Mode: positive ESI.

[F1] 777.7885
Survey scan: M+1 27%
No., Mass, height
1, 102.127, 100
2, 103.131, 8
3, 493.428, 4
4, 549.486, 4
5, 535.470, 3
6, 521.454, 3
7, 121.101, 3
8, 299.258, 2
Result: Unknown. It comes off at 20.4 min. Collision energy 30.

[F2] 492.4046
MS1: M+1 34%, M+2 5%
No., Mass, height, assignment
1, 102.127, 100, C6H16N+
2, 88.112, 7, C5H14N+
Result: Best ion formula, uncertain: C30H54NO4+. Confidence 0.65. It comes off at 20.5 min. Collision energy 30.

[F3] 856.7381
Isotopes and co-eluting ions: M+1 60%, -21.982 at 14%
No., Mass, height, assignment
1, 571.472, 100, C37H63O4+
2, 561.487, 88, C36H65O4+
3, 95.085, 70, C7H11+
4, 121.101, 59, C9H13+
5, 135.117, 58, C10H15+
6, 589.519, 50, C38H69O4+
7, 93.070, 47, C7H9+
8, 109.101, 47, C8H13+
9, 535.471, 43, C34H63O4+
10, 557.456, 40, C36H61O4+
11, 585.488, 38, C38H65O4+
12, 107.085, 35, C8H11+
13, 163.148, 33, C12H19+
14, 611.504, 31, 
15, 149.132, 30, C11H17+
16, 325.274, 29, C20H37O3+
17, 97.101, 25, C7H13+
18, 123.117, 22, C9H15+
19, 161.132, 22, C12H17+
20, 243.211, 21, C18H27+
21, 563.504, 20, C36H67O4+
22, 339.290, 19, 
23, 133.101, 19, C10H13+
24, 131.085, 19, C10H11+
25, 119.085, 18, C9H11+
26, 311.258, 16, C19H35O3+
27, 137.132, 16, C10H17+
28, 599.503, 16, C39H67O4+
Result: Level 3: TG 51:5 | C54H94O6 | [M+NH4]+. It comes off at 20.5 min. Collision energy 30.

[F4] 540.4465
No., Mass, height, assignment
1, 89.059, 100, 
2, 133.086, 98, 
3, 177.112, 46, 
4, 88.112, 35, 
5, 327.204, 33, 
6, 102.128, 19, 
7, 123.081, 17, C8H11O+
8, 285.835, 16, 
9, 288.755, 15, 
10, 424.828, 15, 
11, 167.012, 14, 
Result: The ion is C28H62NO8+. Confidence 0.98. It comes off at 20.5 min. Collision energy 30.

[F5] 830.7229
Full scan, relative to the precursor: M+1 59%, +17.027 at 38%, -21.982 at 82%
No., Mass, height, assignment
1, 535.472, 100, C34H63O4+
2, 545.456, 87, C35H61O4+
3, 95.085, 56, C7H11+
4, 135.117, 52, C10H15+
5, 563.502, 51, C36H67O4+
6, 121.101, 45, C9H13+
7, 585.488, 42, C38H65O4+
8, 93.070, 39, C7H9+
9, 557.455, 38, C36H61O4+
10, 163.148, 37, C12H19+
11, 325.274, 35, C20H37O3+
12, 109.101, 33, C8H13+
13, 573.490, 29, 
14, 123.117, 27, C9H15+
15, 243.210, 23, C18H27+
16, 107.085, 23, C8H11+
17, 149.132, 20, C11H17+
18, 97.101, 20, C7H13+
19, 133.100, 19, C10H13+
20, 215.179, 18, C16H23+
21, 589.519, 17, C38H69O4+
22, 285.243, 17, 
23, 313.274, 14, C19H37O3+
24, 261.221, 14, C18H29O+
25, 111.117, 14, C8H15+
26, 547.472, 13, C35H63O4+
27, 575.507, 12, 
28, 537.490, 11, C37H63NO+•
Result: Level 3: TG 49:4 | C52H92O6 | [M+NH4]+. It comes off at 20.5 min. Collision energy 30.

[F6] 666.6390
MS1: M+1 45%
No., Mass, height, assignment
1, 97.101, 100, C7H13+
2, 111.117, 57, C8H15+
3, 83.086, 55, C6H11+
4, 71.085, 29, C5H11+
5, 102.128, 29, 
6, 85.101, 26, C6H13+
7, 88.112, 25, 
8, 589.593, 24, 
9, 423.425, 21, 
10, 271.262, 16, C17H35O2+
11, 112.120, 15, 
12, 125.133, 14, C9H17+
13, 624.113, 14, 
14, 80.938, 14, 
15, 154.943, 14, 
16, 641.658, 13, 
17, 213.082, 13, 
Result: The ion is C42H84NO4+. Confidence 0.99. It comes off at 20.5 min. Collision energy 30.

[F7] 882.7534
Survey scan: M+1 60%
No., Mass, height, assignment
1, 563.503, 100, C36H67O4+
2, 95.085, 57, C7H11+
3, 589.519, 56, C38H69O4+
4, 583.472, 44, C38H63O4+
5, 597.488, 37, C39H65O4+
6, 109.101, 35, C8H13+
7, 121.101, 35, C9H13+
8, 339.289, 31, C21H39O3+
9, 201.164, 30, C15H21+
10, 135.117, 28, C10H15+
11, 119.085, 28, C9H11+
12, 161.132, 27, C12H17+
13, 93.070, 26, C7H9+
14, 131.085, 24, C10H11+
15, 97.101, 24, C7H13+
16, 299.258, 22, C18H35O3+
17, 133.101, 21, C10H13+
18, 159.117, 21, C12H15+
19, 105.070, 21, C8H9+
20, 107.085, 19, C8H11+
21, 117.070, 19, C9H9+
22, 623.503, 18, C41H67O4+
23, 145.101, 18, C11H13+
24, 123.117, 17, C9H15+
25, 587.503, 17, C38H67O4+
26, 149.132, 16, C11H17+
27, 175.148, 15, C13H19+
28, 325.274, 15, C20H37O3+
Result: Lipid: TG 53:6 (C56H96O6, [M+NH4]+). It comes off at 20.5 min. Collision energy 30.

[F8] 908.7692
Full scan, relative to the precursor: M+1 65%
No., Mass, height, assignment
1, 587.504, 100, C38H67O4+
2, 589.518, 98, C38H69O4+
3, 95.085, 92, C7H11+
4, 623.503, 86, C41H67O4+
5, 611.503, 65, C40H67O4+
6, 121.101, 56, C9H13+
7, 109.101, 55, C8H13+
8, 135.117, 47, C10H15+
9, 133.101, 38, C10H13+
10, 119.085, 38, C9H11+
11, 107.085, 38, C8H11+
12, 131.085, 33, C10H11+
13, 123.117, 32, C9H15+
14, 161.132, 31, C12H17+
15, 105.070, 31, C8H9+
16, 613.518, 30, C40H69O4+
17, 201.163, 27, C15H21+
18, 287.237, 26, C20H31O+
19, 97.101, 26, C7H13+
20, 149.132, 26, C11H17+
21, 159.117, 26, C12H15+
22, 145.101, 24, C11H13+
23, 325.274, 24, C20H37O3+
24, 147.117, 23, C11H15+
25, 175.148, 22, C13H19+
26, 173.132, 21, C13H17+
27, 117.070, 20, C9H9+
28, 585.488, 20, C38H65O4+
Result: Level 3: TG 55:7 | C58H98O6 | [M+NH4]+. It comes off at 20.5 min. Collision energy 30.

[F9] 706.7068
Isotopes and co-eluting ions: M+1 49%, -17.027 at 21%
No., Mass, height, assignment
1, 109.101, 100, C8H13+
2, 95.085, 86, C7H11+
3, 83.085, 67, C6H11+
4, 97.101, 64, C7H13+
5, 123.117, 45, C9H15+
6, 81.070, 41, C6H9+
7, 111.117, 41, C8H15+
8, 389.414, 34, C28H53+
9, 125.132, 24, C9H17+
10, 151.148, 23, C11H19+
11, 85.101, 22, C6H13+
12, 137.132, 21, C10H17+
13, 407.423, 21, 
14, 265.253, 21, C18H33O+
15, 247.243, 10, 
16, 277.289, 9, C20H37+
17, 165.164, 9, C12H21+
18, 139.148, 8, C10H19+
19, 135.117, 8, C10H15+
20, 179.180, 7, C13H23+
21, 193.194, 6, C14H25+
22, 121.101, 5, C9H13+
23, 311.332, 4, 
24, 113.133, 4, 
Result: Likely formula C46H88O3 ([M+NH4]+, ion C46H92NO3+). Confidence 0.98. It comes off at 20.5 min. Collision energy 30.

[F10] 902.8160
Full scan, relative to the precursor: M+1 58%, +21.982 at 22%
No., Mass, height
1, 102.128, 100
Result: The ion is C57H108NO6+. Confidence 0.99. It comes off at 20.5 min. Collision energy 30.

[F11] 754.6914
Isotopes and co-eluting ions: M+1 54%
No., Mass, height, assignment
1, 509.457, 100, C32H61O4+
2, 495.437, 52, 
3, 481.427, 31, 
4, 537.489, 30, 
5, 88.112, 25, 
6, 95.085, 19, C7H11+
7, 211.205, 17, C14H27O+
8, 510.458, 15, 
9, 109.101, 13, C8H13+
10, 97.101, 12, C7H13+
11, 467.408, 12, C29H55O4+
12, 523.474, 9, 
13, 123.116, 9, C9H15+
14, 137.133, 9, C10H17+
15, 81.070, 8, C6H9+
16, 83.085, 7, C6H11+
Result: The ion is C46H92NO6+. Class: Glycerolipids. Confidence 1.00. It comes off at 20.6 min. Collision energy 30.

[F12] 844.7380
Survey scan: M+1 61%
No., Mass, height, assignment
1, 559.472, 100, C36H63O4+
2, 587.503, 45, C38H67O4+
3, 95.085, 35, C7H11+
4, 547.472, 33, C35H63O4+
5, 549.488, 30, C35H65O4+
6, 575.503, 26, C37H67O4+
7, 109.101, 23, C8H13+
8, 135.117, 22, C10H15+
9, 121.101, 22, C9H13+
10, 585.486, 14, C38H65O4+
11, 123.117, 14, C9H15+
12, 149.132, 12, C11H17+
13, 325.273, 12, C20H37O3+
14, 93.070, 12, C7H9+
15, 97.101, 12, C7H13+
16, 163.148, 11, C12H19+
17, 107.085, 11, C8H11+
18, 560.474, 8, 
19, 137.132, 7, C10H17+
20, 243.211, 7, C18H27+
21, 111.117, 7, C8H15+
22, 263.237, 6, C18H31O+
23, 251.236, 6, C17H31O+
24, 151.148, 6, C11H19+
25, 577.517, 6, C37H69O4+
26, 233.226, 6, C17H29+
27, 299.258, 6, C18H35O3+
28, 161.133, 5, C12H17+
Result: triacylglycerol; TG 50:4; C53H94O6; [M+NH4]+. It comes off at 20.6 min. Collision energy 30.

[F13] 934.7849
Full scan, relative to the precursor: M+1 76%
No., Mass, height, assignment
1, 615.534, 100, C40H71O4+
2, 613.518, 74, C40H69O4+
3, 121.101, 63, C9H13+
4, 611.504, 56, C40H67O4+
5, 109.101, 52, C8H13+
6, 119.085, 49, C9H11+
7, 649.519, 46, C43H69O4+
8, 107.085, 42, C8H11+
9, 201.164, 42, C15H21+
10, 105.070, 41, C8H9+
11, 131.085, 40, C10H11+
12, 135.117, 40, C10H15+
13, 133.101, 39, C10H13+
14, 161.132, 35, C12H17+
15, 145.101, 29, C11H13+
16, 163.148, 29, C12H19+
17, 149.132, 29, C11H17+
18, 159.117, 27, C12H15+
19, 123.117, 26, C9H15+
20, 117.070, 26, C9H9+
21, 175.148, 26, C13H19+
22, 147.117, 25, C11H15+
23, 173.132, 24, C13H17+
24, 287.237, 22, C20H31O+
25, 621.487, 21, C41H65O4+
26, 639.538, 18, 
27, 185.132, 17, C14H17+
28, 187.149, 17, 
Result: Level 3: TG 57:8 | C60H100O6 | [M+NH4]+. Sum composition; the individual chains are not resolved. It comes off at 20.6 min. Collision energy 30.

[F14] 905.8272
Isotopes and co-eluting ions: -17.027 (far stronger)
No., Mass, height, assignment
1, 102.127, 100, C6H16N+
2, 287.237, 34, C20H31O+
3, 623.501, 21, 
4, 95.085, 19, C7H11+
5, 121.101, 19, C9H13+
6, 123.117, 17, C9H15+
7, 343.263, 15, C23H35O2+
8, 625.520, 14, 
9, 601.523, 13, 
10, 109.102, 13, C8H13+
11, 103.131, 12, 
12, 339.289, 10, C21H39O3+
13, 135.117, 10, C10H15+
14, 137.133, 9, C10H17+
15, 175.034, 8, C5H7N2O5+
16, 137.820, 7, 
Result: The ion is C56H109N2O6+. Another ion of the same compound would help confirm this. Confidence 0.93. It comes off at 20.6 min. Collision energy 30.

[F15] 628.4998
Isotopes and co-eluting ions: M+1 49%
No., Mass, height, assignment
1, 133.086, 100, C6H13O3+
2, 89.060, 80, C4H9O2+
3, 88.112, 26, 
4, 177.112, 17, C8H17O4+
5, 610.036, 15, 
6, 485.324, 15, 
Result: The ion is C32H70NO10+. Class: Organooxygen compounds. Confidence 0.96. It comes off at 20.6 min. Collision energy 30.

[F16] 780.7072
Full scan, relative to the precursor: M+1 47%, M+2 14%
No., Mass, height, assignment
1, 535.472, 100, C34H63O4+
2, 495.440, 62, C31H59O4+
3, 507.441, 25, C32H59O4+
4, 95.085, 23, C7H11+
5, 563.503, 20, C36H67O4+
6, 88.112, 15, 
7, 109.101, 15, C8H13+
8, 211.205, 14, C14H27O+
9, 97.101, 9, C7H13+
10, 536.474, 9, 
11, 83.085, 8, C6H11+
12, 123.116, 7, C9H15+
13, 85.101, 7, C6H13+
14, 135.117, 7, C10H15+
15, 523.472, 6, C33H63O4+
16, 111.116, 6, C8H15+
17, 137.132, 6, C10H17+
18, 183.174, 5, C12H23O+
19, 121.101, 4, C9H13+
20, 496.446, 4, 
21, 251.237, 4, C17H31O+
22, 521.457, 4, 
23, 233.226, 3, 
24, 467.411, 3, 
25, 285.243, 3, 
26, 149.132, 3, 
27, 93.070, 3, 
28, 239.237, 3, 
Result: The ion is C48H94NO6+. Confidence 1.00. It comes off at 20.6 min. Collision energy 30.

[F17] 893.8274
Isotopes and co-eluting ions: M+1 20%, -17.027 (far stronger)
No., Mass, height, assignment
1, 102.128, 100, C6H16N+
2, 575.505, 40, 
3, 103.131, 32, 
4, 286.225, 30, 
5, 201.164, 28, C15H21+
6, 285.222, 25, 
7, 95.085, 22, C7H11+
8, 609.486, 20, 
9, 287.234, 20, 
10, 109.101, 20, C8H13+
11, 325.275, 15, 
12, 135.117, 15, C10H15+
13, 173.133, 14, C13H17+
14, 105.069, 14, C8H9+
15, 97.101, 13, C7H13+
16, 171.117, 12, C13H15+
17, 107.085, 12, C8H11+
18, 743.950, 12, 
19, 121.101, 11, C9H13+
20, 331.355, 11, 
21, 231.900, 11, 
Result: The ion is C55H109N2O6+. Another ion of the same compound would help confirm this. Confidence 0.97. It comes off at 20.6 min. Collision energy 30.

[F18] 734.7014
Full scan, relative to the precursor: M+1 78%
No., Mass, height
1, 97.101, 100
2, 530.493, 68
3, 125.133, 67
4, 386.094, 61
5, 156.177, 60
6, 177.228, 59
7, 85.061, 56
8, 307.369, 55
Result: No confident match or formula. It comes off at 20.7 min. Collision energy 30.

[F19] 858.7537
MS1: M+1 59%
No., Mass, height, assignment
1, 573.487, 100, C37H65O4+
2, 561.488, 74, C36H65O4+
3, 587.504, 56, C38H67O4+
4, 95.085, 49, C7H11+
5, 559.472, 46, C36H63O4+
6, 109.101, 36, C8H13+
7, 589.519, 34, C38H69O4+
8, 121.101, 29, C9H13+
9, 135.117, 27, C10H15+
10, 123.117, 21, C9H15+
11, 563.503, 18, C36H67O4+
12, 601.518, 18, C39H69O4+
13, 97.101, 17, C7H13+
14, 149.132, 14, C11H17+
15, 93.070, 14, C7H9+
16, 107.085, 14, C8H11+
17, 137.132, 13, C10H17+
18, 599.502, 12, C39H67O4+
19, 615.534, 12, C40H71O4+
20, 545.459, 11, 
21, 163.148, 11, C12H19+
22, 585.489, 10, 
23, 263.237, 10, C18H31O+
24, 111.117, 9, C8H15+
25, 325.274, 9, C20H37O3+
26, 133.101, 8, C10H13+
27, 161.133, 8, C12H17+
28, 575.506, 8, 
Result: [M+NH4]+ of TG 51:4, C54H96O6 (rule-based lipid annotation). It comes off at 20.7 min. Collision energy 30.

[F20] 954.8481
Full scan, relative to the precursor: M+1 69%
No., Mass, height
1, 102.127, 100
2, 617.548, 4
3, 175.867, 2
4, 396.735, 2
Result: The ion is C61H112NO6+. Confidence 0.94. It comes off at 20.7 min. Collision energy 30.

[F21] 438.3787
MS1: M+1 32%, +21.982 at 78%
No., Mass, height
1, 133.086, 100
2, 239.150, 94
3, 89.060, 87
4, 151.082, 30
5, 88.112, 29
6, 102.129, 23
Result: The ion is C23H52NO6+. Confidence 0.96. It comes off at 20.7 min. Collision energy 30.

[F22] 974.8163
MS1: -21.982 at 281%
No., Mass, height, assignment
1, 121.101, 100, C9H13+
2, 109.101, 91, C8H13+
3, 655.563, 77, 
4, 689.611, 72, C47H79NO2+•
5, 504.013, 47, 
Result: The ion is C63H108NO6+. Confidence 0.93. It comes off at 20.7 min. Collision energy 30.

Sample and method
MS platform: Thermo Orbitrap ID-X Tribrid
Study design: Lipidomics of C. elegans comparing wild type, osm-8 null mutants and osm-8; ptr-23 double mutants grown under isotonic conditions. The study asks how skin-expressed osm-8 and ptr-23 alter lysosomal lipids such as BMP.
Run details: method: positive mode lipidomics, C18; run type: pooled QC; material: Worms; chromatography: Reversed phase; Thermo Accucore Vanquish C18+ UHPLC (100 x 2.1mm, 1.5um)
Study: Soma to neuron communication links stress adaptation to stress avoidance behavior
